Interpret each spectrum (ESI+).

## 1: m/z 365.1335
144.1015:7[C7H14NO2+] 164.0716:4 175.0863:10[C10H11N2O+] 182.0821:4 213.0922:3 233.0924:11[C12H13N2O3+] 244.0980:3 245.0928:6[C13H13N2O3+] 255.0761:5[C14H11N2O3+] 259.0728:3 260.0787:5 261.0892:4 269.0923:5[C15H13N2O3+ (loss of C2H8O4)] 273.0879:16 287.1028:18[C15H15N2O4+ (loss of C2H6O3)] 289.1183:11[C15H17N2O4+ (loss of C2H4O3)] 291.1006:4 297.0876:8[C16H13N2O4+ (loss of CH8O3)] 301.1177:5[C16H17N2O4+ (loss of CH2O2 + H2O)] 305.1134:21[C15H17N2O5+ (loss of C2H4O2)] 315.0981:33[C16H15N2O5+ (loss of CH6O2)] 315.1350:3 319.1263:5 320.1853:5 321.1929:3 329.1126:37[C17H17N2O5+ (loss of 2 H2O)] 333.1082:58[C16H17N2O6+ (loss of CH4O)] 347.1236:100[C17H19N2O6+ (loss of H2O)]
ID: C17H21N2O7+; most likely C17H20N2O7 as [M+H]+. No structure assigned. Estimated probability 0.82. Retention time: 6.2 min.

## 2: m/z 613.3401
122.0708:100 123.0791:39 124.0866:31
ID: C26H54O14, seen as [M+Na]+; assigned to HO-PEG13-OH, OCCOCCOCCOCCOCCOCCOCCOCCOCCOCCOCCOCCOCCO. Likely class: Organooxygen compounds. This ion alone may not settle the call. Estimated probability 0.91. Retention time: 7.2 min.

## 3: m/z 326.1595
80.0493:9[C5H6N+] 95.0852:24[C7H11+] 133.1012:12[C10H13+] 140.0705:17[C7H10NO2+] 147.1163:9[C11H15+] 161.0959:20[C11H13O+] 166.0860:15[C9H12NO2+] 175.1119:22[C12H15O+] 186.0692:13 193.1219:11[C12H17O2+] 202.1221:21[C13H16NO+] 203.1064:19[C13H15O2+] 205.1232:11 206.1184:10[C12H16NO2+] 207.1383:16[C13H19O2+] 220.1334:18[C13H18NO2+] 230.1174:12[C14H16NO2+ (loss of C2H8O4)] 234.1484:13[C14H20NO2+ (loss of C2H4O4)] 248.0915:9[C13H14NO4+ (loss of C3H10O2)] 248.1283:26[C14H18NO3+ (loss of C2H6O3)] 262.1432:22[C15H20NO3+ (loss of CH2O2 + H2O)] 266.1392:11[C14H20NO4+ (loss of C2H4O2)] 280.1542:100[C15H22NO4+ (loss of CH2O2)] 294.1345:10 298.0702:14 308.1123:15 308.1497:14[C16H22NO5+ (loss of H2O)] 308.2211:11
ID: C16H24NO6+; most likely C16H23NO6 as [M+H]+. No structure assigned. Likely class: Carboxylic acids and derivatives. Estimated probability 0.95. Retention time: 5.8 min.
Ranked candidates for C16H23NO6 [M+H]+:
- COC(=O)CC1C(C(C)=CC=CC(C)C(=O)O)CNC1C(=O)O (in silico) 9%
- CC(=CC=CC(C)(C)C(=O)O)C1CNC(C(=O)O)C1CC(=O)O 6%
- COC(=O)C(C)C=CC=C(C)C1CNC(C(=O)O)C1CC(=O)O (in silico) 3%
- something else 82%

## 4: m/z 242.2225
57.0441:1 69.0697:2[C5H9+] 71.0600:1 79.0541:1 81.0697:24[C6H9+] 88.0867:55[C3H10N3+] 95.0853:5[C7H11+] 106.0861:4 137.1324:9[C10H17+] 174.1487:2 182.0810:1 182.1171:1 186.1845:1 196.0968:2 210.0752:1 210.1116:1 214.0860:1 224.1272:1 224.1642:1 224.2124:1 242.2227:100[C13H28N3O+ (precursor)]
ID: Tentative composition C13H28N3O+. Estimated probability 0.78. Retention time: 5.8 min.

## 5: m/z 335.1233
120.0444:10[C7H6NO+] 164.0707:13[C9H10NO2+] 214.0866:10[C13H12NO2+] 217.0980:15[C12H13N2O2+] 229.0977:56[C13H13N2O2+] 231.1116:7 243.1133:69[C14H15N2O2+ (loss of C2H4O4)] 243.1707:14 245.0921:99[C13H13N2O3+ (loss of C3H6O3)] 253.1004:8 257.0927:20[C14H13N2O3+ (loss of C2H6O3)] 258.0965:8 259.1078:34[C14H15N2O3+ (loss of C2H4O3)] 261.1254:9 271.1079:100[C15H15N2O3+ (loss of CH2O2 + H2O)] 275.1039:12 275.1387:7 281.0925:19[C16H13N2O3+ (loss of 3 H2O)] 287.1028:62[C15H15N2O4+ (loss of CH4O2)] 288.1113:8 289.1187:29[C15H17N2O4+ (loss of CH2O2)] 299.1029:18[C16H15N2O4+ (loss of 2 H2O)] 299.2316:10 303.1345:16 305.1124:8[C15H17N2O5+ (loss of CH2O)] 317.1151:16 317.1487:18 335.1235:23[C16H19N2O6+ (precursor)]
ID: C16H19N2O6+; most likely C16H18N2O6 as [M+H]+. No structure assigned. Estimated probability 0.94. Retention time: 4.6 min.

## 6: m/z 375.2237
70.0649:19[C4H8N+] 101.0595:31[C5H9O2+] 112.0867:26[C5H10N3+] 113.0708:20[C5H9N2O+] 129.0545:17[C6H9O3+] 138.0914:8[C8H12NO+] 170.1174:11[C9H16NO2+] 179.1291:54[C9H15N4+] 182.0819:5[C9H12NO3+] 197.1395:45[C9H17N4O+] 215.1505:8[C9H19N4O2+] 229.1655:21[C10H21N4O2+] 230.1510:4 254.1399:4 258.1451:14[C11H20N3O4+] 259.0806:4 298.1649:37[C15H24NO5+ (loss of CH7N3O)] 309.1444:10 315.1952:5 316.1754:30[C15H26NO6+ (loss of CH5N3)] 325.1862:8[C15H25N4O4+ (loss of CH6O2)] 329.1141:4 339.2026:31[C16H27N4O4+ (loss of 2 H2O)] 343.1335:4 357.1562:8 357.2132:100[C16H29N4O5+ (loss of H2O)] 358.1985:10 375.2290:33
ID: C16H31N4O6+; most likely C16H30N4O6 as [M+H]+. No structure assigned. Estimated probability 0.94. Retention time: 4.6 min.

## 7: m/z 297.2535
69.0697:4[C5H9+] 72.0806:23[C4H10N+] 81.0697:18[C6H9+] 84.0804:3 99.0803:13[C6H11O+] 109.0646:28[C7H9O+] 122.0712:28 123.0796:2 138.1280:2 140.1432:5[C9H18N+] 141.0910:100[C8H13O2+] 153.1023:3 157.1709:1 162.1030:1 163.1067:2 210.1492:2 212.1644:4[C12H22NO2+ (loss of C5H11N)] 223.1118:1 226.1803:9[C13H24NO2+ (loss of C4H9N)] 229.1907:1 251.1431:2 252.1222:1 279.1375:1 279.1739:1 280.0100:1 280.1190:1 280.2262:4[C17H30NO2+ (loss of NH3)] 297.2508:12[C17H33N2O2+ (precursor)]
ID: The ion is C17H33N2O2+. Estimated probability 0.97. Retention time: 4.2 min.

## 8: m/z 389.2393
70.0649:14[C4H8N+] 101.0596:25[C5H9O2+] 112.0869:22[C5H10N3+] 113.0709:17[C5H9N2O+] 129.0546:5[C6H9O3+] 138.0914:9[C8H12NO+] 170.1177:13[C9H16NO2+] 179.1293:63[C9H15N4+] 181.0974:9[C9H13N2O2+] 188.1286:4[C9H18NO3+] 197.1399:48[C9H17N4O+] 211.1569:3 213.1237:6[C10H17N2O3+] 229.1662:22[C10H21N4O2+] 230.1509:6 272.1608:17[C12H22N3O4+] 297.1818:5 312.1809:38[C16H26NO5+ (loss of CH7N3O)] 313.0938:9 323.1606:14 330.1913:34[C16H28NO6+ (loss of CH5N3)] 339.2035:10[C16H27N4O4+ (loss of CH6O2)] 343.1010:4 353.2184:36[C17H29N4O4+ (loss of 2 H2O)] 371.1696:6 371.2294:100[C17H31N4O5+ (loss of H2O)] 372.2140:14 389.2432:43[C17H33N4O6+ (precursor)]
ID: C17H33N4O6+; most likely C17H32N4O6 as [M+H]+. No structure assigned. Estimated probability 0.76. Retention time: 5.3 min.

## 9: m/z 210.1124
72.0443:3[C3H6NO+] 72.0805:3[C4H10N+] 114.0908:1[C6H12NO+ (loss of C5H4O2)] 115.0390:2[C5H7O3+ (loss of C6H9N)] 124.1115:1[C8H14N+ (loss of C3H2O3)] 134.0965:1[C9H12N+ (loss of C2H4O3)] 136.0752:2[C8H10NO+ (loss of C3H6O2)] 137.0593:1[C8H9O2+ (loss of C3H7NO)] 137.0829:1[C8H11NO+•] 138.0907:1[C8H12NO+ (loss of C3H4O2)] 140.0699:1[C7H10NO2+ (loss of C4H6O)] 140.1061:1[C8H14NO+ (loss of C3H2O2)] 142.0855:1[C7H12NO2+ (loss of C4H4O)] 150.0549:2[C8H8NO2+ (loss of C3H8O)] 150.0915:2[C9H12NO+ (loss of C2H4O2)] 164.1067:3[C10H14NO+ (loss of CH2O2)] 165.0548:3[C9H9O3+ (loss of C2H7N)] 168.1008:2[C9H14NO2+ (loss of C2H2O)] 178.0491:1 178.0859:2[C10H12NO2+ (loss of CH4O)] 181.0755:2 182.0833:3 182.1163:1 190.0404:1 192.1012:4[C11H14NO2+ (loss of H2O)] 192.1376:3 195.0794:1 210.1129:100[C11H16NO3+ (precursor)]
ID: The ion is C11H16NO3+. Estimated probability 0.99. Retention time: 6.0 min.

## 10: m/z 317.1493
126.0912:2 136.0755:1 137.0832:2 138.0914:81[C8H12NO+] 140.0707:11[C7H10NO2+] 154.0864:9[C8H12NO2+] 155.0941:41 156.1020:19[C8H14NO2+] 162.0550:100[C9H8NO2+] 176.1070:1 229.1823:1 239.1186:5[C15H15N2O+ (loss of C2H6O3)] 245.0996:3 245.1369:1 257.0948:3 257.1303:3 259.1165:1 267.1131:4[C16H15N2O2+ (loss of CH6O2)] 269.1310:2 271.1117:2 281.1292:2 285.0901:1 285.1231:8[C16H17N2O3+ (loss of CH4O)] 289.1207:2 299.1050:4 299.1397:3
ID: The ion is C17H21N2O4+. Estimated probability 1.00. Retention time: 5.4 min.

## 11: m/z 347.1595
137.0600:1 161.0710:2 162.0788:7 166.0502:1 173.0708:4[C10H9N2O+] 175.0866:96[C10H11N2O+] 177.0656:1 187.0501:2 191.0821:2 201.0659:4 202.0730:3 203.0818:2 204.0894:12[C11H12N2O2+•] 215.0813:2 231.0767:9[C12H11N2O3+] 232.0840:17[C12H12N2O3+•] 233.0920:100[C12H13N2O3+] 255.1373:1 269.0948:2 287.1022:2 287.1354:1 301.1166:2 311.1033:2 315.0983:2 315.1347:3 329.1141:5 329.1485:2 347.1608:22[C18H23N2O5+ (precursor)]
ID: C18H23N2O5+; most likely C18H22N2O5 as [M+H]+. No structure assigned. Estimated probability 0.76. Retention time: 6.9 min.

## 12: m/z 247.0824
159.0811:1 173.0958:1 184.0509:2 187.0747:1 187.1113:2 201.0905:1 201.1252:1 202.0612:100[C10H8N3O2+ (loss of CH3NO)] 204.0772:3 215.1186:3 220.0718:7[C10H10N3O3+ (loss of HCN)] 229.0975:1 229.1173:3 230.0559:3 247.0828:58[C11H11N4O3+ (precursor)]
ID: C11H11N4O3+; most likely C11H10N4O3 as [M+H]+. No structure assigned. Estimated probability 0.88. Retention time: 5.9 min.

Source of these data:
Source given for the study: environmental samples
MS platform: Q Exactive
Preparation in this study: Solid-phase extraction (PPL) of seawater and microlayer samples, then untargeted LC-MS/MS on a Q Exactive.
Extract: solid-phase extraction (PPL)
Setting: seaspray mesocosm
Material: total organic matter
Study: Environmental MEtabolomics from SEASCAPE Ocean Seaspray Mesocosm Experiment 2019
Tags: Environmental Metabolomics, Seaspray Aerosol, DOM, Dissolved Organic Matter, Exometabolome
